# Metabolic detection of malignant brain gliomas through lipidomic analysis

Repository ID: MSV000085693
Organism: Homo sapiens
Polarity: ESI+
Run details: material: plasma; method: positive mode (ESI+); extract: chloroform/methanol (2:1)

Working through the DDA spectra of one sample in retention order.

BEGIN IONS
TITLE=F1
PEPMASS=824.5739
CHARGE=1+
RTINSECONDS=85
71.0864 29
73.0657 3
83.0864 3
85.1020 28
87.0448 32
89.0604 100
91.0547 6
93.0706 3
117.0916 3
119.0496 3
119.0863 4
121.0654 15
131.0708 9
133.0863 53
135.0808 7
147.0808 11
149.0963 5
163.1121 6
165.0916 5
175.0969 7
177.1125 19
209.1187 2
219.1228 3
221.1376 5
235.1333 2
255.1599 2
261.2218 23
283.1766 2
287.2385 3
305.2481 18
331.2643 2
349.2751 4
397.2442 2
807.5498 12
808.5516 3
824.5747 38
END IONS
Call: Likely formula C42H78O14 ([M+NH4]+, ion C42H82NO14+). (p = 0.90).
Peak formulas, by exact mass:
- 71.0864 C5H11+
- 85.1020 C6H13+
- 87.0448 C4H7O2+
- 89.0604 C4H9O2+
- 91.0547 C7H7+
- 121.0654 C8H9O+
- 131.0708 C6H11O3+
- 133.0863 C6H13O3+
- 135.0808 C9H11O+
- 147.0808 C10H11O+
- 149.0963 C10H13O+
- 163.1121 C11H15O+
- 165.0916 C10H13O2+
- 175.0969 C8H15O4+
- 177.1125 C8H17O4+
- 261.2218 C18H29O+
- 305.2481 C20H33O2+
- 349.2751 C22H37O3+
- 807.5498 C42H79O14+
- 824.5747 C42H82NO14+ (precursor)
Chance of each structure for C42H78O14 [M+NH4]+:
- CCCCCCCCCCc1ccc(OCCOCCOCCOCCOCCOCCOCCOCCOCCOCCOCCOCCOCCO)cc1 (in silico): 0.13
- other: 0.87

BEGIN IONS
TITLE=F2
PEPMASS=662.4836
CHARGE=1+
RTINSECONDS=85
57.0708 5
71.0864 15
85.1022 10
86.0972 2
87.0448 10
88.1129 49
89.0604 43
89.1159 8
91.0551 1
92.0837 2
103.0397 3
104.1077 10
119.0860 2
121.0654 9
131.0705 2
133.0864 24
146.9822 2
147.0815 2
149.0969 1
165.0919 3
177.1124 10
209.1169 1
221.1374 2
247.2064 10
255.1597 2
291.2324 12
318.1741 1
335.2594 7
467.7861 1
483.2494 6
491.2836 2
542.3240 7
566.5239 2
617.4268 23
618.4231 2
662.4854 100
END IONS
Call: Ion formula C35H68NO10+; adduct and structure open. Class: Phenol ethers. (p = 0.92).
Peak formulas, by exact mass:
- 57.0708 C4H9+
- 71.0864 C5H11+
- 85.1022 C6H13+
- 87.0448 C4H7O2+
- 103.0397 C4H7O3+
- 121.0654 C8H9O+
- 147.0815 C10H11O+
- 165.0919 C10H13O2+
- 247.2064 C17H27O+
- 291.2324 C19H31O2+
- 335.2594 C21H35O3+
- 617.4268 C33H61O10+
- 618.4231 C32H60NO10+
- 662.4854 C35H68NO10+ (precursor)

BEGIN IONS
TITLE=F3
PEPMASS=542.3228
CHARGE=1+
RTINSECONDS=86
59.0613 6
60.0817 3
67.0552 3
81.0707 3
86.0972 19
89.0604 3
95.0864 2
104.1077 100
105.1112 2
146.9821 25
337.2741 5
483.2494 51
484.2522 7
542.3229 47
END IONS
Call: Likely formula C26H50NO7P ([M+Na]+, ion C26H50NNaO7P+). Class: Glycerophospholipids. (p = 0.98).
Peak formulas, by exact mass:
- 86.0972 C5H12N+
- 104.1077 C5H14NO+
- 146.9821 C2H5NaO4P+
- 483.2494 C23H41NaO7P+
- 542.3229 C26H50NNaO7P+ (precursor)

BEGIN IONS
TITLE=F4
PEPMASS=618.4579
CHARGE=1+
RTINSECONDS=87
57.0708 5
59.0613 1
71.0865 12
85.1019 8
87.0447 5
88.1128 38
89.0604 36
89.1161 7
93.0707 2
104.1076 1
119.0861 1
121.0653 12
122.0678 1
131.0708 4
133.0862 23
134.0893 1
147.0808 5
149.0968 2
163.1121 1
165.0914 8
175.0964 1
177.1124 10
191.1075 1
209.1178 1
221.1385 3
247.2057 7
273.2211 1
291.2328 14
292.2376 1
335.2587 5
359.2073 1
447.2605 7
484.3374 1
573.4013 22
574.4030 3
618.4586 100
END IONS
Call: Ion formula C33H64NO9+; adduct and structure open. (p = 0.99).
Peak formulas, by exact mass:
- 57.0708 C4H9+
- 71.0865 C5H11+
- 85.1019 C6H13+
- 87.0447 C4H7O2+
- 93.0707 C7H9+
- 121.0653 C8H9O+
- 131.0708 C6H11O3+
- 147.0808 C10H11O+
- 149.0968 C10H13O+
- 165.0914 C10H13O2+
- 291.2328 C19H31O2+
- 335.2587 C21H35O3+
- 447.2605 C22H39O9+
- 573.4013 C31H57O9+
- 618.4586 C33H64NO9+ (precursor)

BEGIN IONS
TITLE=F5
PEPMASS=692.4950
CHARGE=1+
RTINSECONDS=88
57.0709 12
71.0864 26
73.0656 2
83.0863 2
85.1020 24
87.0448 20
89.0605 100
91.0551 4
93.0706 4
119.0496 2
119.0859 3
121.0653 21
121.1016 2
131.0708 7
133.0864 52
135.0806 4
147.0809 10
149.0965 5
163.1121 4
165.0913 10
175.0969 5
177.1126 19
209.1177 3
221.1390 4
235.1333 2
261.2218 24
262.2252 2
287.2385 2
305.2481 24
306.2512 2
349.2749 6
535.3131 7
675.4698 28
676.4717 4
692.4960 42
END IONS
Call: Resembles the [M+NH4]+ spectrum of Nonoxynol-9 (CCCCCCCCCc1ccc(OCCOCCOCCOCCOCCOCCOCCOCCOCCO)cc1, m/z 634.4525); the precursor differs by +C3H6O. That gives C36H66O11 ([M+NH4]+). The link is tentative.
Peak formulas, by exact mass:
- 57.0709 C4H9+
- 71.0864 C5H11+
- 85.1020 C6H13+
- 87.0448 C4H7O2+
- 89.0605 C4H9O2+
- 91.0551 C7H7+
- 93.0706 C7H9+
- 119.0496 C8H7O+
- 119.0859 C9H11+
- 121.0653 C8H9O+
- 131.0708 C6H11O3+
- 133.0864 C6H13O3+
- 135.0806 C9H11O+
- 147.0809 C10H11O+
- 149.0965 C10H13O+
- 163.1121 C11H15O+
- 165.0913 C10H13O2+
- 175.0969 C8H15O4+
- 177.1126 C8H17O4+
- 209.1177 C12H17O3+
- 221.1390 C10H21O5+
- 305.2481 C20H33O2+
- 349.2749 C22H37O3+
- 675.4698 C36H67O11+
- 692.4960 C36H70NO11+ (precursor)
